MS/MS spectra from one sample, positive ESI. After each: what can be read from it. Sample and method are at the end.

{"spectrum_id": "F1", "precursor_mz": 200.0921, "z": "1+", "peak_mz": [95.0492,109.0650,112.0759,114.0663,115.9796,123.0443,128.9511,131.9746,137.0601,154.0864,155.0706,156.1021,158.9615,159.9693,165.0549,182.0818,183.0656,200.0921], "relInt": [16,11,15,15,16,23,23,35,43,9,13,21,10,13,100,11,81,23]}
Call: Best ion formula, uncertain: C9H14NO4+. (p = 0.85). RT 0.9 min.
Fragment ions: 95.0492 = C6H7O+; 109.0650 = C7H9O+ (loss of C2H5NO3); 123.0443 = C7H7O2+ (loss of C2H7NO2); 137.0601 = C8H9O2+ (loss of CH5NO2); 154.0864 = C8H12NO2+ (loss of CH2O2); 155.0706 = C8H11O3+ (loss of CH3NO); 156.1021 = C8H14NO2+ (loss of CO2); 165.0549 = C9H9O3+ (loss of H2O + NH3); 182.0818 = C9H12NO3+ (loss of H2O); 183.0656 = C9H11O4+ (loss of NH3); 200.0921 = C9H14NO4+ (precursor)

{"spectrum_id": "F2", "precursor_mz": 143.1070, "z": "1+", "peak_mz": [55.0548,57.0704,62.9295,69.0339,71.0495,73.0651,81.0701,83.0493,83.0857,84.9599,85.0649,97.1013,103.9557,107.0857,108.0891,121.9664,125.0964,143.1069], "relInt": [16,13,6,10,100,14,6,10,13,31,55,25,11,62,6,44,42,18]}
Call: The ion is C8H15O2+. (p = 1.00). RT 0.9 min.
Fragment ions: 55.0548 = C4H7+ (loss of C4H8O2); 57.0704 = C4H9+ (loss of C4H6O2); 69.0339 = C4H5O+ (loss of C4H10O); 71.0495 = C4H7O+ (loss of C4H8O); 73.0651 = C4H9O+ (loss of C4H6O); 81.0701 = C6H9+ (loss of C2H6O2); 83.0493 = C5H7O+ (loss of C3H8O); 83.0857 = C6H11+ (loss of C2H4O2); 85.0649 = C5H9O+ (loss of C3H6O); 97.1013 = C7H13+ (loss of CH2O2); 107.0857 = C8H11+ (loss of 2 H2O); 125.0964 = C8H13O+ (loss of H2O); 143.1069 = C8H15O2+ (precursor)

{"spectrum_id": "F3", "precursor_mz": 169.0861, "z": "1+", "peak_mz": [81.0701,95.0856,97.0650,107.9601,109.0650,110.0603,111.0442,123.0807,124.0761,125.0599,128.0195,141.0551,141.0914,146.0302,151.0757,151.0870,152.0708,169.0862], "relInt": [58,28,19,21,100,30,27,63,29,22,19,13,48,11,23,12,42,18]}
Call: The ion is C9H13O3+. (p = 1.00). RT 0.9 min.
Fragment ions: 81.0701 = C6H9+ (loss of C3H4O3); 95.0856 = C7H11+ (loss of C2H2O3); 97.0650 = C6H9O+ (loss of C3H4O2); 109.0650 = C7H9O+ (loss of C2H4O2); 111.0442 = C6H7O2+ (loss of C3H6O); 123.0807 = C8H11O+ (loss of CH2O2); 125.0599 = C7H9O2+ (loss of C2H4O); 141.0551 = C7H9O3+ (loss of C2H4); 141.0914 = C8H13O2+ (loss of CO); 151.0757 = C9H11O2+ (loss of H2O); 169.0862 = C9H13O3+ (precursor)

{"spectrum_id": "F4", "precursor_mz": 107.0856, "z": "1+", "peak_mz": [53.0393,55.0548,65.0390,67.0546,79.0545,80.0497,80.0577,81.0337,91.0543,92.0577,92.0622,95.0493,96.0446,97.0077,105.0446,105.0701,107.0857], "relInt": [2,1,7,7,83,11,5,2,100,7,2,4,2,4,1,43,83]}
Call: The ion is C8H11+. (p = 1.00). RT 1.0 min.
Fragment ions: 65.0390 = C5H5+ (loss of C3H6); 67.0546 = C5H7+ (loss of C3H4); 79.0545 = C6H7+ (loss of C2H4); 91.0543 = C7H7+ (loss of CH4); 107.0857 = C8H11+ (precursor)

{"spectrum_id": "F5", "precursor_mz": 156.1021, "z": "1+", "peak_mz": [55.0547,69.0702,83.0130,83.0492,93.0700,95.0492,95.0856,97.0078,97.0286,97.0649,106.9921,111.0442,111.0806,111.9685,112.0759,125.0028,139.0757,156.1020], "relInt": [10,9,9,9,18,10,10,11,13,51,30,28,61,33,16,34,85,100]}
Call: The ion is C8H14NO2+. (p = 0.94). RT 1.0 min.
Fragment ions: 55.0547 = C4H7+; 69.0702 = C5H9+ (loss of C3H5NO2); 83.0130 = C4H3O2+ (loss of C4H11N); 83.0492 = C5H7O+ (loss of C3H7NO); 93.0700 = C7H9+ (loss of CH5NO2); 95.0492 = C6H7O+ (loss of C2H7NO); 95.0856 = C7H11+ (loss of CH3NO2); 97.0286 = C5H5O2+ (loss of C3H9N); 97.0649 = C6H9O+ (loss of C2H5NO); 111.0442 = C6H7O2+ (loss of C2H7N); 111.0806 = C7H11O+ (loss of CH3NO); 112.0759 = C6H10NO+ (loss of C2H4O); 139.0757 = C8H11O2+ (loss of NH3); 156.1020 = C8H14NO2+ (precursor)

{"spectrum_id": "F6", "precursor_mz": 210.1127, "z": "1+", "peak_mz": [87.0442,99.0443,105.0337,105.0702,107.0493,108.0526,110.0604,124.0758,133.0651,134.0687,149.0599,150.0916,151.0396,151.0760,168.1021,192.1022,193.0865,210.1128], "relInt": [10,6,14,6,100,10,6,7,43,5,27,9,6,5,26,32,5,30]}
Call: Likely formula C11H15NO3 ([M+H]+, ion C11H16NO3+). (p = 0.82). RT 1.0 min.
Candidates for C11H15NO3 [M+H]+, with the chance of each: N-[(2S)-1-hydroxy-3-(4-hydroxyphenyl)propan-2-yl]acetamide, CC(=O)NC(CO)Cc1ccc(O)cc1 (in silico), p=10%; something else, p=90%
Fragment ions: 87.0442 = C4H7O2+; 99.0443 = C5H7O2+; 105.0337 = C7H5O+; 105.0702 = C8H9+; 107.0493 = C7H7O+; 110.0604 = C6H8NO+; 124.0758 = C7H10NO+ (loss of C4H6O2); 133.0651 = C9H9O+ (loss of C2H7NO2); 149.0599 = C9H9O2+ (loss of C2H7NO); 150.0916 = C9H12NO+ (loss of C2H4O2); 151.0396 = C8H7O3+ (loss of C3H9N); 151.0760 = C9H11O2+ (loss of C2H5NO); 168.1021 = C9H14NO2+ (loss of C2H2O); 192.1022 = C11H14NO2+ (loss of H2O); 193.0865 = C11H13O3+ (loss of NH3); 210.1128 = C11H16NO3+ (precursor)

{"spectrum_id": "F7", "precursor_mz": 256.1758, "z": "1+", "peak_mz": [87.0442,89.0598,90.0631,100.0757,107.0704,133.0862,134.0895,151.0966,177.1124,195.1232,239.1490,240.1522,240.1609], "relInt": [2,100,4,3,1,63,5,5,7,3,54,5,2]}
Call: C10H22O6, seen as [M+NH4]+; assigned to pentaethylene glycol, OCCOCCOCCOCCOCCO. (p = 0.91). RT 1.0 min.
Candidates for C10H22O6 [M+NH4]+, with the chance of each: pentaethylene glycol, OCCOCCOCCOCCOCCO, p=91%; something else, p=9%
Fragment ions: 89.0598 = C4H9O2+; 133.0862 = C6H13O3+; 151.0966 = C6H15O4+; 177.1124 = C8H17O4+ (loss of C2H9NO2); 239.1490 = C10H23O6+ (loss of NH3)

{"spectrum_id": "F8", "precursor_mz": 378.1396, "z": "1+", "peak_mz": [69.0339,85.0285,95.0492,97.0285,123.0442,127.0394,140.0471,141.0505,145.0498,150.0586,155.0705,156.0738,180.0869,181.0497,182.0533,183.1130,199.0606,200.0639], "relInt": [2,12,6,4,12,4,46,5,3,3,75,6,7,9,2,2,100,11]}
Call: Glucosyringic acid, COc1cc(C(=O)O)cc(OC)c1OC1OC(CO)C(O)C(O)C1O or a close isomer (C15H20O10, [M+NH4]+). (p = 0.94). RT 1.0 min.
Candidates for C15H20O10 [M+NH4]+, with the chance of each: Glucosyringic acid, COc1cc(C(=O)O)cc(OC)c1OC1OC(CO)C(O)C(O)C1O, p=40%; Benzoic acid + 1O, 2MeO, O-Hex, COc1cc(C(=O)OC2OC(CO)C(O)C(O)C2O)cc(OC)c1O, p=12%; something else, p=48%
Fragment ions: 85.0285 = C4H5O2+; 95.0492 = C6H7O+; 123.0442 = C7H7O2+; 140.0471 = C7H8O3+•; 155.0705 = C8H11O3+; 180.0869 = C6H14NO5+; 181.0497 = C9H9O4+; 199.0606 = C9H11O5+

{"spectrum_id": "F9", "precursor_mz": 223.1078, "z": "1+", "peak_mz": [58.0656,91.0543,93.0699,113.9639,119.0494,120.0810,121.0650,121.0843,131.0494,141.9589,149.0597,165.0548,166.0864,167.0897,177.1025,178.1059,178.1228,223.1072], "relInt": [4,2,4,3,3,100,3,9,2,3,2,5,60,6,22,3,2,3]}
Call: Glycyl-L-phenylalanine, C11H14N2O3, [M+H]+, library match (level 2). SMILES c1ccccc1CC(NC(=O)CN)C(=O)O Regioisomers cannot be ruled out by MS2. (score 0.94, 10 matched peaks). RT 1.0 min.
Fragment ions: 58.0656 = C3H8N+; 93.0699 = C7H9+; 119.0494 = C8H7O+; 120.0810 = C8H10N+ phenylalanine immonium; 131.0494 = C9H7O+ (loss of C2H8N2O2); 149.0597 = C9H9O2+ (loss of C2H6N2O); 165.0548 = C9H9O3+ (loss of C2H6N2); 166.0864 = C9H12NO2+ (loss of C2H3NO); 177.1025 = C10H13N2O+ (loss of CH2O2); 223.1072 = C11H15N2O3+ (precursor)

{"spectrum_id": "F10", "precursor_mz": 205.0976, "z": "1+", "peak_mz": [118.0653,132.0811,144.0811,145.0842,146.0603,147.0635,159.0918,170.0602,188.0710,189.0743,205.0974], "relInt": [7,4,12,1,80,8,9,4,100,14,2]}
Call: C11H12N2O2, seen as [M+H]+. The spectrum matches Tryptophan, NC(Cc1c[nH]c2ccccc12)C(=O)O (MSI level 2). Could also be O=C(O)CNCc1c[nH]c2ccccc12. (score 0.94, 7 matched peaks). RT 1.1 min.
Fragment ions: 118.0653 = C8H8N+ (loss of C3H5NO2); 132.0811 = C9H10N+ (loss of C2H3NO2); 144.0811 = C10H10N+ (loss of CH3NO2); 146.0603 = C9H8NO+ (loss of C2H5NO); 159.0918 = C10H11N2+ (loss of CH2O2); 170.0602 = C11H8NO+ (loss of H2O + NH3); 188.0710 = C11H10NO2+ (loss of NH3); 205.0974 = C11H13N2O2+ (precursor)

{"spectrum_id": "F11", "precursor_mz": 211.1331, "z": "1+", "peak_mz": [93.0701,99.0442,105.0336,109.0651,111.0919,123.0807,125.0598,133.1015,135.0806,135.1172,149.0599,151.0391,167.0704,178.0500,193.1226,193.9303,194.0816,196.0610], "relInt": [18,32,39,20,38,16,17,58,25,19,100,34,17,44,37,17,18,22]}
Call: The ion is C12H19O3+. (p = 0.99). RT 1.1 min.
Fragment ions: 93.0701 = C7H9+; 99.0442 = C5H7O2+; 105.0336 = C7H5O+; 109.0651 = C7H9O+; 123.0807 = C8H11O+ (loss of C4H8O2); 125.0598 = C7H9O2+ (loss of C5H10O); 133.1015 = C10H13+ (loss of C2H6O3); 135.0806 = C9H11O+ (loss of C3H8O2); 135.1172 = C10H15+ (loss of C2H4O3); 149.0599 = C9H9O2+ (loss of C3H10O); 167.0704 = C9H11O3+ (loss of C3H8); 193.1226 = C12H17O2+ (loss of H2O)

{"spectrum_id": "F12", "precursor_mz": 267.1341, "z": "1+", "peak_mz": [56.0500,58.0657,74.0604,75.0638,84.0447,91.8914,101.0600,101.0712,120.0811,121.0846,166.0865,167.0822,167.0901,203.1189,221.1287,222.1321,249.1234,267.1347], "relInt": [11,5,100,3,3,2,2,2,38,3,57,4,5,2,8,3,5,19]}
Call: Putatively H-Thr-Phe-OH (C13H18N2O4, [M+H]+): CC(O)C(N)C(=O)NC(Cc1ccccc1)C(=O)O Stereochemistry is not determined. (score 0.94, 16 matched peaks). RT 1.1 min.
Fragment ions: 56.0500 = C3H6N+; 58.0657 = C3H8N+; 74.0604 = C3H8NO+; 84.0447 = C4H6NO+; 101.0712 = C4H9N2O+; 120.0811 = C8H10N+ phenylalanine immonium; 166.0865 = C9H12NO2+; 203.1189 = C12H15N2O+ (loss of CH2O2 + H2O); 221.1287 = C12H17N2O2+ (loss of CH2O2); 249.1234 = C13H17N2O3+ (loss of H2O); 267.1347 = C13H19N2O4+ (precursor)

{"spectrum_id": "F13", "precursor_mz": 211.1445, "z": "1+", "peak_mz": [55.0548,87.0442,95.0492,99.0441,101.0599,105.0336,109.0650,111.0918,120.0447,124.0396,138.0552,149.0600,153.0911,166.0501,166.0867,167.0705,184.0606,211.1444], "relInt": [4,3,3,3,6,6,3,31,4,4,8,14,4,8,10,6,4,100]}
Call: The ion is C11H19N2O2+. (p = 0.99). RT 1.2 min.
Fragment ions: 55.0548 = C4H7+; 87.0442 = C4H7O2+; 95.0492 = C6H7O+; 99.0441 = C5H7O2+; 101.0599 = C5H9O2+; 105.0336 = C7H5O+; 109.0650 = C7H9O+; 111.0918 = C6H11N2+; 124.0396 = C6H6NO2+ (loss of C5H13N); 138.0552 = C7H8NO2+ (loss of C4H11N); 153.0911 = C9H13O2+ (loss of C2H6N2); 166.0867 = C9H12NO2+ (loss of C2H7N); 211.1444 = C11H19N2O2+ (precursor)

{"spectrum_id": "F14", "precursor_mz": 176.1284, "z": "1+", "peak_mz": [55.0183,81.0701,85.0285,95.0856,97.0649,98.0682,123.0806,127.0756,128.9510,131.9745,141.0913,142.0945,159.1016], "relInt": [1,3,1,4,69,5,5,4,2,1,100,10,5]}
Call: Likely formula C8H14O3 ([M+NH4]+, ion C8H18NO3+). (p = 0.94). RT 1.2 min.
Fragment ions: 97.0649 = C6H9O+ (loss of C2H9NO2); 123.0806 = C8H11O+ (loss of 2 H2O + NH3); 127.0756 = C7H11O2+ (loss of CH7NO); 141.0913 = C8H13O2+ (loss of H2O + NH3); 159.1016 = C8H15O3+ (loss of NH3)

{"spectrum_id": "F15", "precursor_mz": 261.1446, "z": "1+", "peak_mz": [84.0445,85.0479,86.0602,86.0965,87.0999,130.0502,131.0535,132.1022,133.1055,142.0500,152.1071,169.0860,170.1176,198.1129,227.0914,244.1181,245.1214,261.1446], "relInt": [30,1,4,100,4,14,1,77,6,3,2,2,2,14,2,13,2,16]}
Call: Putatively gamma-Glutamylleucine (C11H20N2O5, [M+H]+): C(N)(CCC(O)=NC(CC(C)C)C(=O)O)C(=O)O Regioisomers cannot be ruled out by MS2. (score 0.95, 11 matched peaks). RT 1.3 min.
Fragment ions: 84.0445 = C4H6NO+; 86.0602 = C4H8NO+; 86.0965 = C5H12N+; 130.0502 = C5H8NO3+; 132.1022 = C6H14NO2+; 142.0500 = C6H8NO3+; 152.1071 = C9H14NO+; 169.0860 = C9H13O3+ (loss of C2H8N2O2); 170.1176 = C9H16NO2+ (loss of C2H5NO3); 198.1129 = C10H16NO3+ (loss of CH5NO2); 244.1181 = C11H18NO5+ (loss of NH3); 261.1446 = C11H21N2O5+ (precursor)

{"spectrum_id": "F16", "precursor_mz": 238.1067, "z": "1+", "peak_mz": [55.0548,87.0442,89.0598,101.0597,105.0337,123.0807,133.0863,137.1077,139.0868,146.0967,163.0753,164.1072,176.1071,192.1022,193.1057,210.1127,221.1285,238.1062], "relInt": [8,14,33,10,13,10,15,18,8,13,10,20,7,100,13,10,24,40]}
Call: Likely formula C12H15NO4 ([M+H]+, ion C12H16NO4+). (p = 0.94). RT 1.3 min.
Fragment ions: 55.0548 = C4H7+; 87.0442 = C4H7O2+; 89.0598 = C4H9O2+; 101.0597 = C5H9O2+; 105.0337 = C7H5O+; 123.0807 = C8H11O+; 133.0863 = C6H13O3+; 146.0967 = C10H12N+ (loss of C2H4O4); 163.0753 = C10H11O2+ (loss of C2H5NO2); 164.1072 = C10H14NO+ (loss of C2H2O3); 176.1071 = C11H14NO+ (loss of CH2O3); 192.1022 = C11H14NO2+ (loss of CH2O2); 210.1127 = C11H16NO3+ (loss of CO); 238.1062 = C12H16NO4+ (precursor)

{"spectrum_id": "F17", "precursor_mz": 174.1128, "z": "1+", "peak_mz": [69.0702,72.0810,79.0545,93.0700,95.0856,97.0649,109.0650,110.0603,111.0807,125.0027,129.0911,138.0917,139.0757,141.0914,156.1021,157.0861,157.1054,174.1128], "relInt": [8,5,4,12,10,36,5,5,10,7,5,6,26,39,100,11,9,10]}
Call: The ion is C8H16NO3+. (p = 0.94). RT 1.3 min.
Fragment ions: 69.0702 = C5H9+; 72.0810 = C4H10N+; 79.0545 = C6H7+ (loss of C2H9NO3); 93.0700 = C7H9+ (loss of CH7NO3); 95.0856 = C7H11+ (loss of CH5NO3); 97.0649 = C6H9O+ (loss of C2H7NO2); 109.0650 = C7H9O+ (loss of CH7NO2); 110.0603 = C6H8NO+ (loss of C2H8O2); 111.0807 = C7H11O+ (loss of CH5NO2); 129.0911 = C7H13O2+ (loss of CH3NO); 138.0917 = C8H12NO+ (loss of 2 H2O); 139.0757 = C8H11O2+ (loss of H2O + NH3); 156.1021 = C8H14NO2+ (loss of H2O); 157.0861 = C8H13O3+ (loss of NH3); 174.1128 = C8H16NO3+ (precursor)

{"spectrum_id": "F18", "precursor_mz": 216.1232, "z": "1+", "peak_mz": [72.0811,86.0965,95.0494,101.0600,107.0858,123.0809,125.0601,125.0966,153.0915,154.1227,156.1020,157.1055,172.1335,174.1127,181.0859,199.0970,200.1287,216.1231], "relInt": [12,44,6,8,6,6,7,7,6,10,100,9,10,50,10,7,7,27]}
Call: The ion is C10H18NO4+. (p = 1.00). RT 1.3 min.
Fragment ions: 72.0811 = C4H10N+; 86.0965 = C5H12N+; 95.0494 = C6H7O+; 101.0600 = C5H9O2+; 107.0858 = C8H11+; 123.0809 = C8H11O+ (loss of C2H7NO3); 125.0601 = C7H9O2+ (loss of C3H9NO2); 125.0966 = C8H13O+ (loss of C2H5NO3); 153.0915 = C9H13O2+ (loss of CH5NO2); 154.1227 = C9H16NO+ (loss of CH2O3); 156.1020 = C8H14NO2+ (loss of C2H4O2); 172.1335 = C9H18NO2+ (loss of CO2); 174.1127 = C8H16NO3+ (loss of C2H2O); 181.0859 = C10H13O3+ (loss of H2O + NH3); 199.0970 = C10H15O4+ (loss of NH3); 216.1231 = C10H18NO4+ (precursor)

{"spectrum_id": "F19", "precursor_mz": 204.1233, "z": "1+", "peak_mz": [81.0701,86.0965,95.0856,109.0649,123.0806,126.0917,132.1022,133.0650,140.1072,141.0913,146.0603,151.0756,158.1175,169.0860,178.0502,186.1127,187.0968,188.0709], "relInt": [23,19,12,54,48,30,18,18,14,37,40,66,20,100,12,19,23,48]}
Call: The ion is C9H18NO4+. (p = 1.00). RT 1.3 min.
Fragment ions: 81.0701 = C6H9+; 95.0856 = C7H11+; 109.0649 = C7H9O+ (loss of C2H9NO3); 123.0806 = C8H11O+ (loss of CH7NO3); 133.0650 = C9H9O+ (loss of H9NO3); 141.0913 = C8H13O2+ (loss of CH5NO2); 151.0756 = C9H11O2+ (loss of 2 H2O + NH3); 158.1175 = C8H16NO2+ (loss of CH2O2); 169.0860 = C9H13O3+ (loss of H2O + NH3); 186.1127 = C9H16NO3+ (loss of H2O); 187.0968 = C9H15O4+ (loss of NH3)

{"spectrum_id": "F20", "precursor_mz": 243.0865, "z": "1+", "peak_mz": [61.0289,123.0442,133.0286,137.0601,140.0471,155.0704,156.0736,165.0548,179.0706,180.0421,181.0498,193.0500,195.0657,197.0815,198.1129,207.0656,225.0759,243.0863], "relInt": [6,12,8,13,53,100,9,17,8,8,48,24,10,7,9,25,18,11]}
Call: Likely formula C11H14O6 ([M+H]+, ion C11H15O6+). (p = 0.98). RT 1.4 min.
Candidates for C11H14O6 [M+H]+, with the chance of each: 2,3-dihydroxy-1-(4-hydroxy-3,5-dimethoxyphenyl)propan-1-one, COc1cc(C(=O)C(O)CO)cc(OC)c1O, p=48%; methyl 2-hydroxy-2-(4-hydroxy-3,5-dimethoxyphenyl)acetate, COC(=O)C(O)c1cc(OC)c(O)c(OC)c1, p=4%; something else, p=48%
Fragment ions: 61.0289 = C2H5O2+; 123.0442 = C7H7O2+; 133.0286 = C8H5O2+; 137.0601 = C8H9O2+; 140.0471 = C7H8O3+•; 155.0704 = C8H11O3+ (loss of C3H4O3); 165.0548 = C9H9O3+ (loss of C2H6O3); 179.0706 = C10H11O3+ (loss of CH2O2 + H2O); 181.0498 = C9H9O4+ (loss of C2H6O2); 193.0500 = C10H9O4+ (loss of CH6O2); 195.0657 = C10H11O4+ (loss of CH4O2); 197.0815 = C10H13O4+ (loss of CH2O2); 207.0656 = C11H11O4+ (loss of 2 H2O); 225.0759 = C11H13O5+ (loss of H2O); 243.0863 = C11H15O6+ (precursor)

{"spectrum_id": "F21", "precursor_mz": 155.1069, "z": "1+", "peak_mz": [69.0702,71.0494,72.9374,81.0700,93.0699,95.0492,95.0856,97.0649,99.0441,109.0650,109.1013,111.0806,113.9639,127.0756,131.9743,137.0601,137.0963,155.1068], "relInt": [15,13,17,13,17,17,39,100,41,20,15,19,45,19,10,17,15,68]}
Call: Likely formula C9H14O2 ([M+H]+, ion C9H15O2+). (p = 0.97). RT 1.4 min.
Fragment ions: 69.0702 = C5H9+ (loss of C4H6O2); 71.0494 = C4H7O+ (loss of C5H8O); 81.0700 = C6H9+ (loss of C3H6O2); 93.0699 = C7H9+ (loss of C2H6O2); 95.0492 = C6H7O+ (loss of C3H8O); 95.0856 = C7H11+ (loss of C2H4O2); 97.0649 = C6H9O+ (loss of C3H6O); 99.0441 = C5H7O2+ (loss of C4H8); 109.0650 = C7H9O+ (loss of C2H6O); 109.1013 = C8H13+ (loss of CH2O2); 111.0806 = C7H11O+ (loss of C2H4O); 127.0756 = C7H11O2+ (loss of C2H4); 137.0963 = C9H13O+ (loss of H2O); 155.1068 = C9H15O2+ (precursor)

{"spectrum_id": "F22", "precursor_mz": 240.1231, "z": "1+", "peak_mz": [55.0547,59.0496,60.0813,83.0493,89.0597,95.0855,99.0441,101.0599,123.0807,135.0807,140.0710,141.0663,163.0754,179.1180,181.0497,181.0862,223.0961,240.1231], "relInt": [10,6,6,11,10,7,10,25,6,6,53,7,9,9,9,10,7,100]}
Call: The ion is C12H18NO4+. (p = 0.94). RT 1.4 min.
Fragment ions: 55.0547 = C4H7+; 59.0496 = C3H7O+; 60.0813 = C3H10N+; 83.0493 = C5H7O+; 89.0597 = C4H9O2+; 95.0855 = C7H11+; 99.0441 = C5H7O2+; 101.0599 = C5H9O2+; 123.0807 = C8H11O+; 135.0807 = C9H11O+; 140.0710 = C7H10NO2+; 163.0754 = C10H11O2+ (loss of C2H7NO2); 181.0497 = C9H9O4+ (loss of C3H9N); 181.0862 = C10H13O3+ (loss of C2H5NO); 223.0961 = C12H15O4+ (loss of NH3); 240.1231 = C12H18NO4+ (precursor)

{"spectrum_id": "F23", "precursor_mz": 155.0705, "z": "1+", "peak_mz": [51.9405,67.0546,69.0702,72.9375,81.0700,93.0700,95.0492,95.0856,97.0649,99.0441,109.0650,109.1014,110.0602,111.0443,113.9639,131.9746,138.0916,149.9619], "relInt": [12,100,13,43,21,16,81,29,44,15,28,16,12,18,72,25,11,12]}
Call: The ion is C8H11O3+. (p = 1.00). RT 1.5 min.
Fragment ions: 67.0546 = C5H7+ (loss of C3H4O3); 69.0702 = C5H9+ (loss of C3H2O3); 81.0700 = C6H9+ (loss of C2H2O3); 93.0700 = C7H9+ (loss of CH2O3); 95.0492 = C6H7O+ (loss of C2H4O2); 97.0649 = C6H9O+ (loss of C2H2O2); 99.0441 = C5H7O2+ (loss of C3H4O); 109.0650 = C7H9O+ (loss of CH2O2); 111.0443 = C6H7O2+ (loss of C2H4O)

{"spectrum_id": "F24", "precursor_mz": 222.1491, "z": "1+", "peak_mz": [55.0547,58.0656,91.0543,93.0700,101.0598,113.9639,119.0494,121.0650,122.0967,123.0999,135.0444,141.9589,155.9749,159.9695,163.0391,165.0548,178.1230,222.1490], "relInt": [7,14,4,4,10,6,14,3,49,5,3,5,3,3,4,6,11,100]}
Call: The ion is C13H20NO2+. (p = 0.93). RT 1.5 min.
Fragment ions: 55.0547 = C4H7+; 58.0656 = C3H8N+; 91.0543 = C7H7+; 93.0700 = C7H9+; 101.0598 = C5H9O2+; 119.0494 = C8H7O+; 121.0650 = C8H9O+; 122.0967 = C8H12N+; 135.0444 = C8H7O2+ (loss of C5H13N); 178.1230 = C11H16NO+ (loss of C2H4O); 222.1490 = C13H20NO2+ (precursor)

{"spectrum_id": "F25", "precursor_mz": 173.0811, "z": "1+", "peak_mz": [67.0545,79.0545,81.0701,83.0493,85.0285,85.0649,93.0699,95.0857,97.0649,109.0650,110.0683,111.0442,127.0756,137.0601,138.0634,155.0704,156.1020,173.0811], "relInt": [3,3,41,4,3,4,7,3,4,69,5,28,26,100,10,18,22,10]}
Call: The ion is C8H13O4+. (p = 1.00). RT 1.5 min.
Fragment ions: 81.0701 = C6H9+ (loss of C2H4O4); 93.0699 = C7H9+ (loss of CH4O4); 97.0649 = C6H9O+ (loss of C2H4O3); 109.0650 = C7H9O+ (loss of CH2O2 + H2O); 111.0442 = C6H7O2+ (loss of C2H6O2); 127.0756 = C7H11O2+ (loss of CH2O2); 137.0601 = C8H9O2+ (loss of 2 H2O); 155.0704 = C8H11O3+ (loss of H2O); 173.0811 = C8H13O4+ (precursor)

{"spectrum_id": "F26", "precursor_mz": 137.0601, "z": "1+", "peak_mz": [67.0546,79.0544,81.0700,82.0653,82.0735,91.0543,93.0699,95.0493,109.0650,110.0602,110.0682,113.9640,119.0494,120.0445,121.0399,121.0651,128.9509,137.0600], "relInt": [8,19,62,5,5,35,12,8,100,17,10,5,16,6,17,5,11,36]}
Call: The ion is C8H9O2+. (p = 1.00). RT 1.5 min.
Fragment ions: 67.0546 = C5H7+ (loss of C3H2O2); 79.0544 = C6H7+ (loss of C2H2O2); 81.0700 = C6H9+ (loss of C2O2); 91.0543 = C7H7+ (loss of CH2O2); 93.0699 = C7H9+ (loss of CO2); 95.0493 = C6H7O+ (loss of C2H2O); 109.0650 = C7H9O+ (loss of CO); 119.0494 = C8H7O+ (loss of H2O); 137.0600 = C8H9O2+ (precursor)

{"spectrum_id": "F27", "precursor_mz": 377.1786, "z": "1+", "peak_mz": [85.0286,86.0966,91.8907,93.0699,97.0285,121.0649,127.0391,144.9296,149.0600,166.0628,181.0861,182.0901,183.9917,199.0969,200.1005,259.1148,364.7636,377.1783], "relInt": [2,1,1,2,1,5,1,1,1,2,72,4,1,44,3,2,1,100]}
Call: Unknown. RT 1.6 min.

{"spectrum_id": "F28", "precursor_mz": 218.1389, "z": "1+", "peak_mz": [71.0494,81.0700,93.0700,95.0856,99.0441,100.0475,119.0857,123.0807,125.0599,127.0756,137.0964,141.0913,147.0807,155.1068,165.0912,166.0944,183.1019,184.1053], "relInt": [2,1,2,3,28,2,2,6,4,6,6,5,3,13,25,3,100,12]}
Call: Likely formula C10H16O4 ([M+NH4]+, ion C10H20NO4+). (p = 0.99). RT 1.7 min.
Candidates for C10H16O4 [M+NH4]+, with the chance of each: 6,9-dioxo-decanoic acid, CC(=O)CCC(=O)CCCCC(=O)O, p=18%; something else, p=82%
Fragment ions: 99.0441 = C5H7O2+; 123.0807 = C8H11O+ (loss of C2H9NO3); 127.0756 = C7H11O2+ (loss of C3H9NO2); 137.0964 = C9H13O+ (loss of CH7NO3); 141.0913 = C8H13O2+ (loss of C2H7NO2); 155.1068 = C9H15O2+ (loss of CH5NO2); 165.0912 = C10H13O2+ (loss of 2 H2O + NH3); 183.1019 = C10H15O3+ (loss of H2O + NH3)

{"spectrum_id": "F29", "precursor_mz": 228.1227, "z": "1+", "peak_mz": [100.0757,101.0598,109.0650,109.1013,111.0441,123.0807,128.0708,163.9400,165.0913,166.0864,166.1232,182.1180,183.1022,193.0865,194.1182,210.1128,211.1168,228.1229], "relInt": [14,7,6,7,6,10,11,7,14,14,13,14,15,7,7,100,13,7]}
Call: Likely formula C11H17NO4 ([M+H]+, ion C11H18NO4+). (p = 0.72). RT 1.7 min.
Fragment ions: 100.0757 = C5H10NO+; 101.0598 = C5H9O2+; 109.0650 = C7H9O+; 109.1013 = C8H13+; 111.0441 = C6H7O2+; 123.0807 = C8H11O+; 128.0708 = C6H10NO2+; 165.0913 = C10H13O2+ (loss of CH5NO2); 166.0864 = C9H12NO2+ (loss of C2H6O2); 166.1232 = C10H16NO+ (loss of CH2O3); 182.1180 = C10H16NO2+ (loss of CH2O2); 183.1022 = C10H15O3+ (loss of CH3NO); 193.0865 = C11H13O3+ (loss of H2O + NH3); 210.1128 = C11H16NO3+ (loss of H2O); 228.1229 = C11H18NO4+ (precursor)

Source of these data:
Species: Homo sapiens
Acquired on: Q Exactive
Study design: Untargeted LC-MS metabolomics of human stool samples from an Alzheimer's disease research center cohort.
Material: stool
Dataset: U19 Stanford ADRC Samples
Tags: metabolomics, stool samples
